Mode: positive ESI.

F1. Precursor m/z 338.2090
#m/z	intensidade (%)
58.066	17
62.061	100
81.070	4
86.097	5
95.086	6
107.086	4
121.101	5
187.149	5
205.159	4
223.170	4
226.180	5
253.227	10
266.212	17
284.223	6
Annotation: No confident match or formula. Observed at 9.0 min.

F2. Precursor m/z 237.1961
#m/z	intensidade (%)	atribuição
69.071	1
82.066	1	C5H8N+
84.081	25	C5H10N+
86.097	10	C5H12N+
152.107	1	C9H14NO+ loss of C5H11N
154.123	2	C9H16NO+ loss of C5H9N
164.108	3	C10H14NO+ loss of C4H11N
195.149	1
202.158	1
209.165	3	C12H21N2O+ loss of C2H4
219.185	1
220.169	5
237.196	100	C14H25N2O+ precursor
Annotation: Ion C14H25N2O+, likely [M+H]+ of C14H24N2O; structure open. Observed at 9.0 min.

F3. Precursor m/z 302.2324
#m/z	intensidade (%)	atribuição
62.061	100	C2H8NO+
70.066	31	C4H8N+
85.065	10	C5H9O+
86.097	5	C5H12N+
95.086	5	C7H11+
121.102	7	C9H13+
133.101	4	C10H13+
187.148	6	C14H19+
205.159	5	C14H21O+ loss of C2H11NO3
223.169	6
242.102	4
266.212	45	C16H28NO2+ loss of 2 H2O
267.196	8	C16H27O3+ loss of H2O + NH3
284.221	19
Annotation: Ion C16H32NO4+, likely [M+H]+ of C16H31NO4; structure open. Observed at 8.8 min.

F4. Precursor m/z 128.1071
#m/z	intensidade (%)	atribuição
55.935	3
60.045	3
69.071	19	C5H9+ loss of C2H5NO
82.066	1
86.097	100	C5H12N+ loss of C2H2O
128.107	11	C7H14NO+ precursor
Annotation: Composition C7H14NO+; not identified further. Observed at 9.2 min.
Candidates for C7H13NO [M+H]+, with the chance of each: N-pent-4-enylacetamide, C=CCCCNC(C)=O (0.30) | N-[(E)-pent-2-en-2-yl]acetamide, CCC=C(C)NC(C)=O (0.03) | something else (0.67)

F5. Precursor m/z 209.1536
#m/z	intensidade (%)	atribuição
67.055	17	C5H7+
81.070	55	C6H9+
93.070	48	C7H9+
95.086	68	C7H11+
107.086	48	C8H11+
109.101	21	C8H13+
121.101	19	C9H13+ loss of C4H8O2
133.102	14	C10H13+ loss of C3H8O2
135.117	13	C10H15+ loss of C3H6O2
149.133	100	C11H17+ loss of C2H4O2
163.148	18	C12H19+ loss of CH2O2
173.133	23	C13H17+ loss of 2 H2O
191.143	36	C13H19O+ loss of H2O
209.153	55	C13H21O2+ precursor
Annotation: Composition C13H21O2+; not identified further. Observed at 9.0 min.

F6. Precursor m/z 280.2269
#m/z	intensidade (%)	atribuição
62.061	100	C2H8NO+
81.070	11	C6H9+
93.070	7	C7H9+
95.086	10	C7H11+
107.086	6	C8H11+
109.102	9	C8H13+
121.101	14	C9H13+
123.117	6	C9H15+
135.117	20	C10H15+
177.164	6	C13H21+
191.180	6	C14H23+ loss of C3H7NO2
201.164	17	C15H21+ loss of C2H9NO2
219.175	15	C15H23O+ loss of C2H7NO
280.227	68	C17H30NO2+ precursor
Annotation: N-acylethanolamine; NAE 15:3; C17H29NO2; [M+H]+. Observed at 9.2 min.

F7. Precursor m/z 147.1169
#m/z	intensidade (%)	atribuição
55.055	3	C4H7+ loss of C7H8
67.055	4	C5H7+ loss of C6H8
69.071	2
79.055	2
81.070	3	C6H9+ loss of C5H6
91.055	17	C7H7+ loss of C4H8
93.070	2
105.070	58	C8H9+ loss of C3H6
117.070	1
119.086	43	C9H11+ loss of C2H4
145.101	2
147.117	100	C11H15+ precursor
Annotation: Composition C11H15+; not identified further. Observed at 9.4 min.

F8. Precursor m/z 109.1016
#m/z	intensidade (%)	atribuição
53.039	4	C4H5+ loss of C4H8
55.055	7	C4H7+ loss of C4H6
67.055	100	C5H7+ loss of C3H6
67.936	7
69.071	4	C5H9+ loss of C3H4
79.055	12	C6H7+ loss of C2H6
81.034	4
81.071	42	C6H9+ loss of C2H4
86.007	4
87.005	4
91.055	2
94.042	2
107.086	3
109.102	100	C8H13+ precursor
Annotation: Composition C8H13+; not identified further. Possibly formed in the source. Observed at 9.3 min.

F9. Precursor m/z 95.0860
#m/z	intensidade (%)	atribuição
53.003	1
53.039	4	C4H5+ loss of C3H6
55.055	23	C4H7+ loss of C3H4
65.039	2
67.055	79	C5H7+ loss of C2H4
72.029	1
80.063	2
91.055	2
93.070	12
95.086	100	C7H11+ precursor
Annotation: Composition C7H11+; not identified further. Observed at 9.1 min.
Candidates for C7H12O [M+H-H2O]+, with the chance of each: 2E,4Z-Heptadien-1-ol, CCC=CC=CCO (0.13) | something else (0.87)

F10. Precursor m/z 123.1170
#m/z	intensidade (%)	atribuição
55.055	4	C4H7+ loss of C5H8
56.966	2
57.071	5	C4H9+ loss of C5H6
67.055	19	C5H7+ loss of C4H8
72.938	2
79.055	9	C6H7+ loss of C3H8
80.050	2
81.071	100	C6H9+ loss of C3H6
82.014	2
93.071	2
95.049	6
95.086	13	C7H11+ loss of C2H4
100.025	4
123.117	42	C9H15+ precursor
Annotation: Composition C9H15+; not identified further. Observed at 9.1 min.

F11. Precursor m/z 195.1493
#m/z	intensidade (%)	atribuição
69.071	2	C5H9+
81.070	1	C6H9+
86.097	1	C5H12N+
95.086	1	C7H11+
121.101	2	C9H13+ loss of C2H6N2O
131.913	1
135.092	2	C8H11N2+ loss of C3H8O
135.118	1	C10H15+ loss of CH4N2O
139.059	1
153.103	16	C8H13N2O+ loss of C3H6
165.139	4	C10H17N2+ loss of CH2O
177.139	18	C11H17N2+ loss of H2O
180.126	2	C10H16N2O+•
195.149	100	C11H19N2O+ precursor
Annotation: Composition C11H19N2O+; not identified further. Observed at 9.0 min.

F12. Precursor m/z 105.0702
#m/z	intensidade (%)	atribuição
51.024	6	C4H3+ loss of C4H6
53.039	61	C4H5+ loss of C4H4
55.019	2
74.106	2
77.039	7	C6H5+ loss of C2H4
79.055	27	C6H7+ loss of C2H2
81.034	6
92.031	2
95.050	43
103.055	17
105.070	100	C8H9+ precursor
Annotation: Composition C8H9+; not identified further. Observed at 9.0 min.

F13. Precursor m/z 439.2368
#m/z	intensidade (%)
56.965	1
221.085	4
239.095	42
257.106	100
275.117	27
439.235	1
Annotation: Unknown. Observed at 9.4 min.

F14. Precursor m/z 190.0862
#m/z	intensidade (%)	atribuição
53.959	1
55.019	1
73.029	6	C3H5O2+
78.044	1
90.072	1
118.065	27	C8H8N+ loss of C3H4O2
130.065	100	C9H8N+ loss of C2H4O2
143.073	2
144.081	79	C10H10N+ loss of CH2O2
160.075	7
172.076	36	C11H10NO+ loss of H2O
190.086	22	C11H12NO2+ precursor
Annotation: Ion C11H12NO2+, likely [M+H]+ of C11H11NO2; structure open. Class: Indoles and derivatives. Observed at 9.3 min.
Candidates for C11H11NO2 [M+H]+, with the chance of each: 2-hydroxy-3-(1H-indol-3-yl)propanal, O=CC(O)Cc1c[nH]c2ccccc12 (0.13) | 2-hydroxy-3-(1H-indol-2-yl)propanal, O=CC(O)Cc1cc2ccccc2[nH]1 (0.05) | something else (0.82)

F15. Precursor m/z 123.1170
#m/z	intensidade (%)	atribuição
55.055	2
57.071	4	C4H9+ loss of C5H6
67.055	15	C5H7+ loss of C4H8
69.071	2
79.055	6	C6H7+ loss of C3H8
81.071	100	C6H9+ loss of C3H6
95.086	9	C7H11+ loss of C2H4
123.117	40	C9H15+ precursor
Annotation: Composition C9H15+; not identified further. Observed at 9.3 min.

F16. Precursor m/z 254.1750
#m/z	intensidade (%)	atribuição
62.061	6
81.070	33	C6H9+
90.055	100	C3H8NO2+
95.086	14	C7H11+
105.070	12	C8H9+
107.086	10	C8H11+
119.086	7	C9H11+
121.102	15	C9H13+
123.117	37	C9H15+
137.133	10	C10H17+
147.117	35	C11H15+
165.127	19	C11H17O+ loss of C3H7NO2
194.154	11
254.175	18	C14H24NO3+ precursor
Annotation: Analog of FA 15:2 amide of alanine; mass difference -56.0626, -C4H8. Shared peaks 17, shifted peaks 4. That gives C14H23NO3 ([M+H]+). Treat the relationship as a lead only. Observed at 8.9 min.

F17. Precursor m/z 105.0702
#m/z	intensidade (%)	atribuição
53.039	9	C4H5+ loss of C4H4
56.965	1
71.950	2
79.055	25	C6H7+ loss of C2H2
82.018	2
92.031	2
95.050	5
103.055	17
105.070	100	C8H9+ precursor
Annotation: Composition C8H9+; not identified further. Observed at 8.9 min.

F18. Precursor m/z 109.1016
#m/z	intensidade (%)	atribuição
53.039	17	C4H5+ loss of C4H8
55.055	9	C4H7+ loss of C4H6
65.039	3
67.055	93	C5H7+ loss of C3H6
67.936	5
69.070	4	C5H9+ loss of C3H4
79.055	10	C6H7+ loss of C2H6
81.034	27
81.070	39	C6H9+ loss of C2H4
86.007	4
87.005	4
91.055	3
107.086	3
109.102	100	C8H13+ precursor
Annotation: Composition C8H13+; not identified further. Observed at 9.1 min.

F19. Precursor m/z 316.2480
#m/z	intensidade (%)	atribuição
62.061	100	C2H8NO+
81.070	7	C6H9+
85.065	6	C5H9O+
93.070	5	C7H9+
95.086	6	C7H11+
121.101	7	C9H13+
135.117	13	C10H15+
177.127	6
201.164	9	C15H21+
219.175	13	C15H23O+ loss of C2H11NO3
238.180	30
256.191	11
280.227	28
298.238	14
Annotation: Composition C17H34NO4+; not identified further. Observed at 9.0 min.

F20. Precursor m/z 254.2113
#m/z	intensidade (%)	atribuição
62.061	100	C2H8NO+
69.070	5	C5H9+
81.071	11	C6H9+
83.086	5	C6H11+
86.097	13
95.086	15	C7H11+
109.101	14	C8H13+
119.086	5	C9H11+
133.101	7	C10H13+
137.107	17
147.117	6
175.148	10	C13H19+ loss of C2H9NO2
236.201	6	C15H26NO+ loss of H2O
254.211	27	C15H28NO2+ precursor
Annotation: [M+H]+ of NAE 13:2, C15H27NO2 (rule-based lipid annotation). Observed at 9.3 min.

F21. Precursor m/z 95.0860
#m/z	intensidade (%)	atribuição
53.039	4	C4H5+ loss of C3H6
55.055	22	C4H7+ loss of C3H4
65.039	2
67.055	74	C5H7+ loss of C2H4
80.063	2
91.055	2
93.070	12
95.086	100	C7H11+ precursor
Annotation: Composition C7H11+; not identified further. Observed at 8.8 min.
Candidates for C7H12O [M+H-H2O]+, with the chance of each: 2E,4Z-Heptadien-1-ol, CCC=CC=CCO (0.13) | something else (0.87)

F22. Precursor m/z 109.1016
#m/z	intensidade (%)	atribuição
53.039	5	C4H5+ loss of C4H8
55.055	7	C4H7+ loss of C4H6
65.039	2
67.055	92	C5H7+ loss of C3H6
67.936	3
69.071	4
79.055	12	C6H7+ loss of C2H6
81.034	7
81.070	36	C6H9+ loss of C2H4
86.007	3
87.005	1
91.055	2
107.086	3
109.102	100	C8H13+ precursor
Annotation: Composition C8H13+; not identified further. Observed at 8.8 min.

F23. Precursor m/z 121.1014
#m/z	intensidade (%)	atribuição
53.039	8	C4H5+ loss of C5H8
55.055	9	C4H7+ loss of C5H6
65.039	2
67.055	4	C5H7+ loss of C4H6
79.055	38	C6H7+ loss of C3H6
81.034	2
91.055	24	C7H7+ loss of C2H6
93.070	100	C7H9+ loss of C2H4
95.050	3
103.055	8
105.045	3
105.070	23	C8H9+ loss of CH4
119.086	5
121.101	50	C9H13+ precursor
Annotation: Composition C9H13+; not identified further. Observed at 8.9 min.

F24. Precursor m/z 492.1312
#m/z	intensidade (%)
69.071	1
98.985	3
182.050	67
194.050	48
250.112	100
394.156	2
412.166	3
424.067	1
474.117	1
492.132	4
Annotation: No annotation. Observed at 9.2 min.

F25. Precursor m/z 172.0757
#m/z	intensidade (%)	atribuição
55.019	8	C3H3O+
71.930	2
86.097	2
89.941	10
107.951	8
117.070	2
125.961	3
130.065	4	C9H8N+ loss of C2H2O
130.967	36
143.074	4
144.081	90	C10H10N+ loss of CO
148.977	21
154.065	14	C11H8N+ loss of H2O
172.076	100	C11H10NO+ precursor
Annotation: Composition C11H10NO+; not identified further. Observed at 9.3 min.

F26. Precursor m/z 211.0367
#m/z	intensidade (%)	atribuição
55.055	2
57.071	2
67.055	9	C5H7+
70.066	1
71.050	2
83.050	100	C5H7O+
85.029	1
85.065	17	C5H9O+
86.097	3
95.050	53	C6H7O+
98.985	9	H4O4P+
113.060	36	C6H9O2+ loss of H3PO4
193.026	5	C6H10O5P+ loss of H2O
211.037	16	C6H12O6P+ precursor
Annotation: Composition C6H12O6P+; not identified further. Observed at 9.1 min.
Candidates for C6H11O6P [M+H]+, with the chance of each: CC1OC2COP(=O)(O)OC2C1O (0.07) | CC1(O)COC2COP(=O)(O)OC21 (0.07) | something else (0.86)

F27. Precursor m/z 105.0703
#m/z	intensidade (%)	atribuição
53.039	12	C4H5+ loss of C4H4
79.055	22	C6H7+ loss of C2H2
95.050	7
103.055	12
105.070	100	C8H9+ precursor
Annotation: Composition C8H9+; not identified further. Observed at 9.2 min.

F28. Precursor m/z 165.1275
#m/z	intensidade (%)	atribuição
67.055	5	C5H7+ loss of C6H10O
79.055	3	C6H7+ loss of C5H10O
81.070	14	C6H9+ loss of C5H8O
91.055	6	C7H7+ loss of C4H10O
93.070	6	C7H9+ loss of C4H8O
95.086	5	C7H11+ loss of C4H6O
105.070	15	C8H9+ loss of C3H8O
107.086	9	C8H11+ loss of C3H6O
109.065	4	C7H9O+ loss of C4H8
119.086	9	C9H11+ loss of C2H6O
121.101	20	C9H13+ loss of C2H4O
123.117	5	C9H15+ loss of C2H2O
147.117	47	C11H15+ loss of H2O
165.128	100	C11H17O+ precursor
Annotation: Composition C11H17O+; not identified further. Class: Organooxygen compounds. Observed at 9.3 min.

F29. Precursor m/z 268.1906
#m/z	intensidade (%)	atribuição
62.061	100	C2H8NO+
73.048	27
75.027	23
81.071	29	C6H9+
86.097	21	C5H12N+
95.086	22	C7H11+
104.071	69	C4H10NO2+
147.117	48	C11H15+
196.134	22	C11H18NO2+ loss of C4H8O
218.045	23
238.135	27
250.135	32
250.179	44
250.217	27
Annotation: Composition C15H26NO3+; not identified further. Observed at 9.2 min.

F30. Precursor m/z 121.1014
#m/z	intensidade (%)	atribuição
53.039	8	C4H5+ loss of C5H8
55.055	8	C4H7+ loss of C5H6
65.039	4	C5H5+ loss of C4H8
67.055	9	C5H7+ loss of C4H6
79.055	47	C6H7+ loss of C3H6
91.055	19	C7H7+ loss of C2H6
92.050	3
93.048	2
93.070	100	C7H9+ loss of C2H4
95.049	3
103.055	6
105.070	28	C8H9+ loss of CH4
119.086	5
121.101	86	C9H13+ precursor
Annotation: Composition C9H13+; not identified further. Observed at 9.1 min.

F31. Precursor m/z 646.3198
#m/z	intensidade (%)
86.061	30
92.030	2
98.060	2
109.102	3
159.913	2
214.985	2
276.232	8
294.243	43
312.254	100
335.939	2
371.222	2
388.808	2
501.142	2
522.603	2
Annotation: No confident match or formula. Observed at 9.3 min.

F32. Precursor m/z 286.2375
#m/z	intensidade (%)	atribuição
60.082	7	C3H10N+
62.061	100	C2H8NO+
70.066	7	C4H8N+
81.071	8	C6H9+
85.029	58	C4H5O2+
86.097	15	C5H12N+
95.086	7	C7H11+
116.107	8	C6H14NO+
123.117	7	C9H15+
244.070	9
268.200	8
268.227	53
269.211	11	C16H29O3+ loss of NH3
286.237	17	C16H32NO3+ precursor
Annotation: Ion C16H32NO3+, likely [M+H]+ of C16H31NO3; structure open. Class: Organonitrogen compounds. Observed at 9.0 min.

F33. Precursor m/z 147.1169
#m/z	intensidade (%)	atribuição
55.055	3	C4H7+ loss of C7H8
67.055	7	C5H7+ loss of C6H8
69.071	2	C5H9+ loss of C6H6
79.055	6	C6H7+ loss of C5H8
81.070	6	C6H9+ loss of C5H6
91.055	24	C7H7+ loss of C4H8
93.070	3	C7H9+ loss of C4H6
105.070	56	C8H9+ loss of C3H6
117.070	1
119.086	44	C9H11+ loss of C2H4
124.015	1
128.951	1
145.101	3
147.117	100	C11H15+ precursor
Annotation: Composition C11H15+; not identified further. Observed at 9.2 min.

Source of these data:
Organism or sample type: Caenorhabditis elegans
Mass spectrometer: Q Exactive HF
Material: spent medium (exo-metabolome)
Method: MS2 acquisition: top5
Genotype: glo-1 null mutant
Study: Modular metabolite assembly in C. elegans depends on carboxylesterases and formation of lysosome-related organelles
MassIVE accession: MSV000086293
